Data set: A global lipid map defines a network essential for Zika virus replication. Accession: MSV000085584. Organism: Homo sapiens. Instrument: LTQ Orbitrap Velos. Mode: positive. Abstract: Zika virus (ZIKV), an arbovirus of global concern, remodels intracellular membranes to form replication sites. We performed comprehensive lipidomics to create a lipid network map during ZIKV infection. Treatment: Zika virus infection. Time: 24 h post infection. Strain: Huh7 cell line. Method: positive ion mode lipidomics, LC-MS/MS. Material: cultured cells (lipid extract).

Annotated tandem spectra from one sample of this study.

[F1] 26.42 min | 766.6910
mz:467.399 ab:154 | mz:493.440 ab:282 | mz:495.428 ab:661 | mz:521.457 ab:999 <C33H61O4+> | mz:523.455 ab:110 | mz:549.489 ab:391 <C35H65O4+> | mz:749.639 ab:109
Assignment: Ion formula C47H92NO6+; adduct and structure open. Likely class: Glycerolipids.

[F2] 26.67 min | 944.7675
mz:91.054 ab:527 <C7H7+> | mz:93.070 ab:319 <C7H9+> | mz:95.085 ab:565 <C7H11+> | mz:105.070 ab:457 <C8H9+> | mz:107.085 ab:317 <C8H11+> | mz:109.101 ab:356 <C8H13+> | mz:117.070 ab:349 <C9H9+> | mz:119.085 ab:579 <C9H11+> | mz:121.101 ab:373 <C9H13+> | mz:131.085 ab:525 <C10H11+> | mz:133.101 ab:489 <C10H13+> | mz:145.101 ab:314 <C11H13+> | mz:147.117 ab:300 <C11H15+> | mz:171.117 ab:307 <C13H15+> | mz:203.179 ab:663 <C15H23+> | mz:313.274 ab:999 <C19H37O3+> | mz:599.503 ab:694 <C39H67O4+> | mz:623.503 ab:895 <C41H67O4+>
Assignment: Level 3: TG 58:10 | C61H98O6 | [M+NH4]+.

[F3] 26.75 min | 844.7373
mz:93.070 ab:167 <C7H9+> | mz:95.085 ab:428 <C7H11+> | mz:97.101 ab:172 <C7H13+> | mz:109.101 ab:293 <C8H13+> | mz:121.101 ab:398 <C9H13+> | mz:123.117 ab:214 <C9H15+> | mz:135.117 ab:371 <C10H15+> | mz:163.148 ab:213 <C12H19+> | mz:237.221 ab:266 <C16H29O+> | mz:311.258 ab:281 <C19H35O3+> | mz:521.456 ab:299 <C33H61O4+> | mz:545.456 ab:385 <C35H61O4+> | mz:547.472 ab:689 <C35H63O4+> | mz:549.487 ab:547 <C35H65O4+> | mz:571.471 ab:192 <C37H63O4+> | mz:573.487 ab:999 <C37H65O4+> | mz:575.503 ab:504 <C37H67O4+> | mz:599.503 ab:309 <C39H67O4+>
Assignment: Lipid: TG 50:4 (C53H94O6, [M+NH4]+).

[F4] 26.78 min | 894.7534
mz:91.054 ab:78 <C7H7+> | mz:93.070 ab:80 <C7H9+> | mz:95.085 ab:201 <C7H11+> | mz:97.101 ab:78 <C7H13+> | mz:109.101 ab:146 <C8H13+> | mz:119.085 ab:78 <C9H11+> | mz:121.101 ab:182 <C9H13+> | mz:123.117 ab:96 <C9H15+> | mz:131.086 ab:94 <C10H11+> | mz:135.117 ab:145 <C10H15+> | mz:145.101 ab:66 <C11H13+> | mz:219.211 ab:73 <C16H27+> | mz:237.221 ab:99 <C16H29O+> | mz:239.237 ab:76 <C16H31O+> | mz:313.274 ab:139 <C19H37O3+> | mz:549.487 ab:999 <C35H65O4+> | mz:621.487 ab:169 <C41H65O4+> | mz:623.503 ab:211 <C41H67O4+>
Assignment: Lipid: TG 54:7 (C57H96O6, [M+NH4]+).

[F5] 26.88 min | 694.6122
mz:95.085 ab:159 <C7H11+> | mz:109.101 ab:175 <C8H13+> | mz:123.117 ab:177 <C9H15+> | mz:135.080 ab:332 <C9H11O+> | mz:135.117 ab:142 <C10H15+> | mz:137.132 ab:142 <C10H17+> | mz:149.132 ab:217 <C11H17+> | mz:151.075 ab:191 <C9H11O2+> | mz:153.091 ab:999 <C9H13O2+> | mz:163.148 ab:130 <C12H19+> | mz:177.091 ab:129 <C11H13O2+> | mz:187.112 ab:102 <C13H15O+> | mz:191.107 ab:245 <C12H15O2+> | mz:191.179 ab:169 <C14H23+> | mz:205.122 ab:275 <C13H17O2+> | mz:219.138 ab:291 <C14H19O2+> | mz:265.252 ab:125 <C18H33O+> | mz:457.368 ab:278 <C30H49O3+>
Assignment: C46H80NO3+; most likely C46H76O3 as [M+NH4]+. No structure assigned. Likely class: Prenol lipids.
Structure candidates for C46H76O3 [M+NH4]+, most likely first: CCCCCCCCCCCCCCCCCC(=O)Oc1cc2c(c(C)c1C)OC(C)(CCC=C(C)CCC=C(C)CCC=C(C)C)CC2 (in silico), p=0.11 | other, p=0.89

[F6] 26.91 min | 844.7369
mz:95.085 ab:490 <C7H11+> | mz:97.101 ab:196 <C7H13+> | mz:109.101 ab:345 <C8H13+> | mz:121.101 ab:369 <C9H13+> | mz:123.117 ab:249 <C9H15+> | mz:135.117 ab:281 <C10H15+> | mz:203.179 ab:265 <C15H23+> | mz:285.242 ab:342 <C17H33O3+> | mz:313.274 ab:385 <C19H37O3+> | mz:521.456 ab:390 <C33H61O4+> | mz:523.472 ab:999 <C33H63O4+> | mz:545.456 ab:342 <C35H61O4+> | mz:549.488 ab:260 <C35H65O4+> | mz:571.472 ab:398 <C37H63O4+> | mz:573.487 ab:373 <C37H65O4+> | mz:575.503 ab:737 <C37H67O4+> | mz:577.519 ab:351 <C37H69O4+> | mz:599.504 ab:239 <C39H67O4+>
Assignment: [M+NH4]+ of TG 50:4, C53H94O6 (rule-based lipid annotation).

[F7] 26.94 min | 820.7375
mz:95.085 ab:140 <C7H11+> | mz:97.101 ab:83 <C7H13+> | mz:109.101 ab:103 <C8H13+> | mz:111.117 ab:50 <C8H15+> | mz:121.101 ab:79 <C9H13+> | mz:123.117 ab:77 <C9H15+> | mz:135.117 ab:88 <C10H15+> | mz:137.133 ab:46 <C10H17+> | mz:211.206 ab:76 <C14H27O+> | mz:219.211 ab:56 <C16H27+> | mz:237.221 ab:144 <C16H29O+> | mz:265.253 ab:100 <C18H33O+> | mz:521.456 ab:731 <C33H61O4+> | mz:547.473 ab:271 <C35H63O4+> | mz:549.487 ab:999 <C35H65O4+> | mz:575.503 ab:537 <C37H67O4+> | mz:577.518 ab:45 <C37H69O4+> | mz:603.534 ab:48 <C39H71O4+>
Assignment: triacylglycerol; TG 48:2; C51H94O6; [M+NH4]+.

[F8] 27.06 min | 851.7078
mz:95.085 ab:10 <C7H11+> | mz:109.101 ab:6 <C8H13+> | mz:121.101 ab:8 <C9H13+> | mz:135.117 ab:9 <C10H15+> | mz:219.211 ab:6 <C16H27+> | mz:237.221 ab:13 <C16H29O+> | mz:265.253 ab:9 <C18H33O+> | mz:547.472 ab:82 <C35H63O4+> | mz:549.487 ab:39 | mz:569.455 ab:94 | mz:571.470 ab:34 | mz:573.488 ab:17 | mz:575.503 ab:115 | mz:595.470 ab:19 <C37H64NaO4+> | mz:597.485 ab:125 | mz:601.519 ab:16 | mz:623.501 ab:19 <C39H68NaO4+> | mz:851.709 ab:999 <precursor>
Assignment: C53H96NaO6+; most likely C53H96O6 as [M+Na]+. No structure assigned. Likely class: Glycerolipids.

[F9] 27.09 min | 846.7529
mz:95.085 ab:161 <C7H11+> | mz:97.101 ab:73 <C7H13+> | mz:109.101 ab:95 <C8H13+> | mz:121.101 ab:126 <C9H13+> | mz:123.117 ab:84 <C9H15+> | mz:135.117 ab:129 <C10H15+> | mz:137.133 ab:59 <C10H17+> | mz:149.132 ab:66 <C11H17+> | mz:219.211 ab:86 <C16H27+> | mz:237.221 ab:146 <C16H29O+> | mz:265.253 ab:111 <C18H33O+> | mz:311.258 ab:86 <C19H35O3+> | mz:339.289 ab:75 <C21H39O3+> | mz:547.472 ab:629 <C35H63O4+> | mz:549.487 ab:441 <C35H65O4+> | mz:573.487 ab:223 <C37H65O4+> | mz:575.503 ab:999 <C37H67O4+> | mz:601.519 ab:159 <C39H69O4+>
Assignment: Lipid: TG 50:3 (C53H96O6, [M+NH4]+).

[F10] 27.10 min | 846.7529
mz:547.493 ab:507 <C32H67O6+> | mz:549.491 ab:393 | mz:573.512 ab:208 <C37H67NO3+•> | mz:575.524 ab:999 <C34H71O6+> | mz:601.544 ab:160 <C39H71NO3+•> | mz:603.514 ab:61 | mz:811.745 ab:44 | mz:829.720 ab:344
Assignment: Ion formula C53H100NO6+; adduct and structure open. Likely class: Glycerolipids.

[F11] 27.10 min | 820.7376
mz:95.085 ab:130 <C7H11+> | mz:109.101 ab:107 <C8H13+> | mz:121.101 ab:104 <C9H13+> | mz:123.117 ab:79 <C9H15+> | mz:135.117 ab:95 <C10H15+> | mz:137.133 ab:62 <C10H17+> | mz:211.206 ab:63 <C14H27O+> | mz:219.211 ab:85 <C16H27+> | mz:237.221 ab:133 <C16H29O+> | mz:265.252 ab:67 <C18H33O+> | mz:311.258 ab:68 <C19H35O3+> | mz:313.274 ab:61 <C19H37O3+> | mz:521.456 ab:360 <C33H61O4+> | mz:523.472 ab:151 <C33H63O4+> | mz:547.472 ab:468 <C35H63O4+> | mz:549.487 ab:999 <C35H65O4+> | mz:575.503 ab:369 <C37H67O4+> | mz:577.519 ab:85 <C37H69O4+>
Assignment: [M+NH4]+ of TG 48:2, C51H94O6 (rule-based lipid annotation). Sum composition; the individual chains are not resolved.

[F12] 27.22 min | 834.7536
mz:95.085 ab:212 <C7H11+> | mz:97.101 ab:120 <C7H13+> | mz:109.101 ab:175 <C8H13+> | mz:121.101 ab:134 <C9H13+> | mz:123.117 ab:126 <C9H15+> | mz:135.117 ab:156 <C10H15+> | mz:137.133 ab:80 <C10H17+> | mz:237.222 ab:154 <C16H29O+> | mz:251.237 ab:102 <C17H31O+> | mz:265.253 ab:124 <C18H33O+> | mz:535.472 ab:846 <C34H63O4+> | mz:537.488 ab:78 <C34H65O4+> | mz:547.473 ab:153 <C35H63O4+> | mz:549.488 ab:678 <C35H65O4+> | mz:561.488 ab:406 <C36H65O4+> | mz:563.503 ab:999 <C36H67O4+> | mz:575.503 ab:409 <C37H67O4+> | mz:589.520 ab:340 <C38H69O4+>
Assignment: Level 3: TG 49:2 | C52H96O6 | [M+NH4]+. Only the total of carbons and double bonds is known.

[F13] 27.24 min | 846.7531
mz:95.085 ab:338 <C7H11+> | mz:109.101 ab:200 <C8H13+> | mz:121.101 ab:227 <C9H13+> | mz:123.117 ab:177 <C9H15+> | mz:135.117 ab:209 <C10H15+> | mz:219.211 ab:136 <C16H27+> | mz:237.221 ab:147 <C16H29O+> | mz:311.258 ab:137 <C19H35O3+> | mz:313.274 ab:247 <C19H37O3+> | mz:523.473 ab:176 <C33H63O4+> | mz:547.473 ab:542 <C35H63O4+> | mz:549.488 ab:804 <C35H65O4+> | mz:551.504 ab:148 <C35H67O4+> | mz:573.488 ab:657 <C37H65O4+> | mz:575.503 ab:999 <C37H67O4+> | mz:577.519 ab:230 <C37H69O4+> | mz:601.519 ab:248 <C39H69O4+> | mz:603.534 ab:137 <C39H71O4+>
Assignment: Level 3: TG 50:3 | C53H96O6 | [M+NH4]+.

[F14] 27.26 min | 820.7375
mz:95.085 ab:216 <C7H11+> | mz:97.101 ab:107 <C7H13+> | mz:109.101 ab:170 <C8H13+> | mz:121.101 ab:175 <C9H13+> | mz:123.117 ab:145 <C9H15+> | mz:135.117 ab:149 <C10H15+> | mz:219.211 ab:95 <C16H27+> | mz:237.222 ab:109 <C16H29O+> | mz:239.237 ab:143 <C16H31O+> | mz:311.257 ab:90 <C19H35O3+> | mz:313.274 ab:222 <C19H37O3+> | mz:521.456 ab:395 <C33H61O4+> | mz:523.472 ab:379 <C33H63O4+> | mz:547.472 ab:737 <C35H63O4+> | mz:549.487 ab:999 <C35H65O4+> | mz:551.504 ab:213 <C35H67O4+> | mz:575.503 ab:277 <C37H67O4+> | mz:577.519 ab:430 <C37H69O4+>
Assignment: triacylglycerol; TG 48:2; C51H94O6; [M+NH4]+.

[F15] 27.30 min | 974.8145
mz:91.054 ab:448 <C7H7+> | mz:93.070 ab:494 <C7H9+> | mz:95.085 ab:771 <C7H11+> | mz:105.070 ab:403 <C8H9+> | mz:107.085 ab:393 <C8H11+> | mz:109.101 ab:536 <C8H13+> | mz:119.085 ab:456 <C9H11+> | mz:121.101 ab:673 <C9H13+> | mz:131.086 ab:442 <C10H11+> | mz:133.101 ab:489 <C10H13+> | mz:135.117 ab:414 <C10H15+> | mz:145.101 ab:370 <C11H13+> | mz:203.179 ab:366 <C15H23+> | mz:313.274 ab:398 <C19H37O3+> | mz:627.535 ab:691 <C41H71O4+> | mz:629.550 ab:999 <C41H73O4+> | mz:653.549 ab:440 <C43H73O4+> | mz:675.535 ab:450 <C45H71O4+>
Assignment: triacylglycerol; TG 60:9; C63H104O6; [M+NH4]+.

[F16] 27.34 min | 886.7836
mz:95.085 ab:310 <C7H11+> | mz:97.101 ab:124 <C7H13+> | mz:109.101 ab:221 <C8H13+> | mz:121.101 ab:223 <C9H13+> | mz:123.117 ab:125 <C9H15+> | mz:135.117 ab:202 <C10H15+> | mz:149.132 ab:125 <C11H17+> | mz:237.221 ab:111 <C16H29O+> | mz:251.237 ab:113 <C17H31O+> | mz:265.253 ab:180 <C18H33O+> | mz:339.289 ab:107 <C21H39O3+> | mz:561.488 ab:138 <C36H65O4+> | mz:563.503 ab:101 <C36H67O4+> | mz:575.503 ab:417 <C37H67O4+> | mz:587.503 ab:999 <C38H67O4+> | mz:589.519 ab:745 <C38H69O4+> | mz:601.519 ab:614 <C39H69O4+> | mz:615.535 ab:527 <C40H71O4+>
Assignment: Level 3: TG 53:4 | C56H100O6 | [M+NH4]+. Sum composition; the individual chains are not resolved.

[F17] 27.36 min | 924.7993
mz:93.070 ab:307 <C7H9+> | mz:95.085 ab:762 <C7H11+> | mz:109.101 ab:491 <C8H13+> | mz:121.101 ab:599 <C9H13+> | mz:123.117 ab:299 <C9H15+> | mz:133.101 ab:313 <C10H13+> | mz:135.117 ab:513 <C10H15+> | mz:203.179 ab:353 <C15H23+> | mz:265.253 ab:507 <C18H33O+> | mz:339.289 ab:653 <C21H39O3+> | mz:549.487 ab:742 <C35H65O4+> | mz:575.503 ab:720 <C37H67O4+> | mz:577.519 ab:412 <C37H69O4+> | mz:601.518 ab:383 <C39H69O4+> | mz:603.534 ab:871 <C39H71O4+> | mz:625.519 ab:999 <C41H69O4+> | mz:651.534 ab:437 <C43H71O4+> | mz:653.551 ab:484 <C43H73O4+>
Assignment: triacylglycerol; TG 56:6; C59H102O6; [M+NH4]+. Only the total of carbons and double bonds is known.

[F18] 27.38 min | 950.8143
mz:93.070 ab:280 <C7H9+> | mz:95.085 ab:597 <C7H11+> | mz:97.101 ab:251 <C7H13+> | mz:109.101 ab:420 <C8H13+> | mz:119.085 ab:254 <C9H11+> | mz:121.101 ab:539 <C9H13+> | mz:131.086 ab:320 <C10H11+> | mz:135.117 ab:531 <C10H15+> | mz:145.101 ab:249 <C11H13+> | mz:149.132 ab:255 <C11H17+> | mz:265.253 ab:389 <C18H33O+> | mz:339.289 ab:358 <C21H39O3+> | mz:575.503 ab:962 <C37H67O4+> | mz:601.519 ab:397 <C39H69O4+> | mz:603.534 ab:425 <C39H71O4+> | mz:651.534 ab:999 <C43H71O4+> | mz:653.551 ab:246 <C43H73O4+> | mz:679.566 ab:451 <C45H75O4+>
Assignment: Level 3: TG 58:7 | C61H104O6 | [M+NH4]+.

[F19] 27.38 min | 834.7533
mz:95.085 ab:280 <C7H11+> | mz:97.101 ab:142 <C7H13+> | mz:109.101 ab:190 <C8H13+> | mz:121.101 ab:200 <C9H13+> | mz:123.117 ab:123 <C9H15+> | mz:135.117 ab:212 <C10H15+> | mz:237.221 ab:129 <C16H29O+> | mz:313.274 ab:155 <C19H37O3+> | mz:523.473 ab:116 <C33H63O4+> | mz:535.471 ab:543 <C34H63O4+> | mz:537.488 ab:226 <C34H65O4+> | mz:547.473 ab:140 <C35H63O4+> | mz:549.487 ab:712 <C35H65O4+> | mz:561.488 ab:795 <C36H65O4+> | mz:563.503 ab:999 <C36H67O4+> | mz:575.503 ab:340 <C37H67O4+> | mz:577.519 ab:192 <C37H69O4+> | mz:589.519 ab:287 <C38H69O4+>
Assignment: Level 3: TG 49:2 | C52H96O6 | [M+NH4]+.

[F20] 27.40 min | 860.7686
mz:95.085 ab:373 <C7H11+> | mz:97.101 ab:197 <C7H13+> | mz:109.101 ab:294 <C8H13+> | mz:121.101 ab:304 <C9H13+> | mz:123.117 ab:206 <C9H15+> | mz:135.117 ab:299 <C10H15+> | mz:149.133 ab:144 <C11H17+> | mz:237.221 ab:148 <C16H29O+> | mz:265.253 ab:182 <C18H33O+> | mz:339.289 ab:155 <C21H39O3+> | mz:549.487 ab:368 <C35H65O4+> | mz:561.488 ab:999 <C36H65O4+> | mz:563.503 ab:753 <C36H67O4+> | mz:575.503 ab:871 <C37H67O4+> | mz:587.503 ab:633 <C38H67O4+> | mz:589.519 ab:995 <C38H69O4+> | mz:601.519 ab:246 <C39H69O4+> | mz:615.535 ab:160 <C40H71O4+>
Assignment: Lipid: TG 51:3 (C54H98O6, [M+NH4]+). Only the total of carbons and double bonds is known.

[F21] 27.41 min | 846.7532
mz:95.085 ab:265 <C7H11+> | mz:97.101 ab:96 <C7H13+> | mz:109.101 ab:205 <C8H13+> | mz:121.101 ab:158 <C9H13+> | mz:123.117 ab:110 <C9H15+> | mz:135.117 ab:140 <C10H15+> | mz:239.237 ab:145 <C16H31O+> | mz:265.252 ab:90 <C18H33O+> | mz:285.242 ab:140 <C17H33O3+> | mz:313.274 ab:276 <C19H37O3+> | mz:523.472 ab:612 <C33H63O4+> | mz:547.473 ab:424 <C35H63O4+> | mz:549.488 ab:116 <C35H65O4+> | mz:551.504 ab:184 <C35H67O4+> | mz:573.488 ab:576 <C37H65O4+> | mz:575.503 ab:177 <C37H67O4+> | mz:577.519 ab:999 <C37H69O4+> | mz:601.520 ab:120 <C39H69O4+>
Assignment: triacylglycerol; TG 50:3; C53H96O6; [M+NH4]+.

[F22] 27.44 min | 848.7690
mz:95.085 ab:113 <C7H11+> | mz:97.101 ab:61 <C7H13+> | mz:109.101 ab:83 <C8H13+> | mz:111.117 ab:40 <C8H15+> | mz:121.101 ab:64 <C9H13+> | mz:123.117 ab:57 <C9H15+> | mz:135.117 ab:73 <C10H15+> | mz:149.132 ab:41 <C11H17+> | mz:237.221 ab:72 <C16H29O+> | mz:239.237 ab:52 <C16H31O+> | mz:265.253 ab:149 <C18H33O+> | mz:549.487 ab:999 <C35H65O4+> | mz:575.503 ab:479 <C37H67O4+> | mz:577.519 ab:491 <C37H69O4+> | mz:603.534 ab:240 <C39H71O4+>
Assignment: Level 3: TG 50:2 | C53H98O6 | [M+NH4]+.

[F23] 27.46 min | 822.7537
mz:95.085 ab:124 <C7H11+> | mz:97.101 ab:48 <C7H13+> | mz:109.101 ab:103 <C8H13+> | mz:123.117 ab:67 <C9H15+> | mz:137.133 ab:42 <C10H17+> | mz:211.204 ab:72 | mz:239.237 ab:125 <C16H31O+> | mz:265.250 ab:44 | mz:523.472 ab:556 <C33H63O4+> | mz:549.488 ab:999 <C35H65O4+> | mz:551.503 ab:226 <C35H67O4+> | mz:577.519 ab:489 <C37H69O4+>
Assignment: Level 3: TG 48:1 | C51H96O6 | [M+NH4]+.

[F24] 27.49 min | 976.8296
mz:91.054 ab:238 <C7H7+> | mz:93.070 ab:236 <C7H9+> | mz:95.085 ab:524 <C7H11+> | mz:97.101 ab:242 <C7H13+> | mz:107.085 ab:249 <C8H11+> | mz:109.101 ab:371 <C8H13+> | mz:119.085 ab:228 <C9H11+> | mz:121.101 ab:503 <C9H13+> | mz:131.085 ab:286 <C10H11+> | mz:133.101 ab:204 <C10H13+> | mz:135.117 ab:366 <C10H15+> | mz:145.101 ab:203 <C11H13+> | mz:149.133 ab:196 <C11H17+> | mz:265.253 ab:388 <C18H33O+> | mz:339.290 ab:492 <C21H39O3+> | mz:601.519 ab:245 <C39H69O4+> | mz:603.535 ab:999 <C39H71O4+> | mz:677.550 ab:754 <C45H73O4+>
Assignment: triacylglycerol; TG 60:8; C63H106O6; [M+NH4]+.

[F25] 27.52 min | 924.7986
mz:93.070 ab:191 <C7H9+> | mz:95.085 ab:548 <C7H11+> | mz:109.101 ab:403 <C8H13+> | mz:119.085 ab:249 <C9H11+> | mz:121.101 ab:354 <C9H13+> | mz:133.101 ab:229 <C10H13+> | mz:135.117 ab:318 <C10H15+> | mz:203.179 ab:255 <C15H23+> | mz:239.237 ab:192 <C16H31O+> | mz:265.252 ab:268 <C18H33O+> | mz:313.274 ab:349 <C19H37O3+> | mz:339.290 ab:358 <C21H39O3+> | mz:551.504 ab:447 <C35H67O4+> | mz:577.518 ab:999 <C37H69O4+> | mz:601.520 ab:194 <C39H69O4+> | mz:603.534 ab:688 <C39H71O4+> | mz:625.519 ab:541 <C41H69O4+> | mz:651.535 ab:541 <C43H71O4+>
Assignment: Level 3: TG 56:6 | C59H102O6 | [M+NH4]+.

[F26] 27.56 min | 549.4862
mz:95.085 ab:315 <C7H11+> | mz:97.101 ab:150 <C7H13+> | mz:107.085 ab:43 <C8H11+> | mz:109.101 ab:209 <C8H13+> | mz:111.117 ab:79 <C8H15+> | mz:121.101 ab:162 <C9H13+> | mz:123.117 ab:150 <C9H15+> | mz:135.117 ab:161 <C10H15+> | mz:137.132 ab:95 <C10H17+> | mz:149.132 ab:77 <C11H17+> | mz:151.148 ab:37 <C11H19+> | mz:211.206 ab:62 <C14H27O+> | mz:219.211 ab:69 <C16H27+> | mz:237.221 ab:104 <C16H29O+> | mz:239.237 ab:78 <C16H31O+> | mz:265.252 ab:63 <C18H33O+> | mz:313.274 ab:40 <C19H37O3+> | mz:549.487 ab:999 <precursor>
Assignment: Ion formula C35H65O4+; adduct and structure open. Likely class: Glycerolipids.

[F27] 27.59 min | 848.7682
mz:547.471 ab:48 <C35H63O4+> | mz:549.502 ab:915 | mz:551.507 ab:219 | mz:575.549 ab:710 | mz:577.500 ab:999 | mz:603.538 ab:145 | mz:831.742 ab:181 <C53H99O6+ loss of NH3>
Assignment: Lipid: TG 50:2 (C53H98O6, [M+NH4]+).

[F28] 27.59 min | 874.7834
mz:549.504 ab:94 | mz:575.524 ab:999 <C34H71O6+> | mz:577.509 ab:422 | mz:601.544 ab:333 <C39H71NO3+•> | mz:603.542 ab:555 | mz:839.748 ab:45 <C55H99O5+ loss of H2O + NH3> | mz:857.757 ab:359 <C55H101O6+ loss of NH3>
Assignment: Ion formula C55H104NO6+; adduct and structure open. Likely class: Glycerolipids.

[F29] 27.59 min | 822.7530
mz:95.085 ab:123 <C7H11+> | mz:97.101 ab:50 <C7H13+> | mz:109.101 ab:89 <C8H13+> | mz:121.101 ab:44 <C9H13+> | mz:123.117 ab:66 <C9H15+> | mz:135.117 ab:44 <C10H15+> | mz:137.132 ab:42 <C10H17+> | mz:211.206 ab:43 <C14H27O+> | mz:219.211 ab:40 <C16H27+> | mz:237.221 ab:58 <C16H29O+> | mz:239.237 ab:108 <C16H31O+> | mz:313.274 ab:94 <C19H37O3+> | mz:521.457 ab:43 <C33H61O4+> | mz:523.472 ab:327 <C33H63O4+> | mz:549.487 ab:999 <C35H65O4+> | mz:551.504 ab:505 <C35H67O4+> | mz:577.519 ab:281 <C37H69O4+>
Assignment: [M+NH4]+ of TG 48:1, C51H96O6 (rule-based lipid annotation).
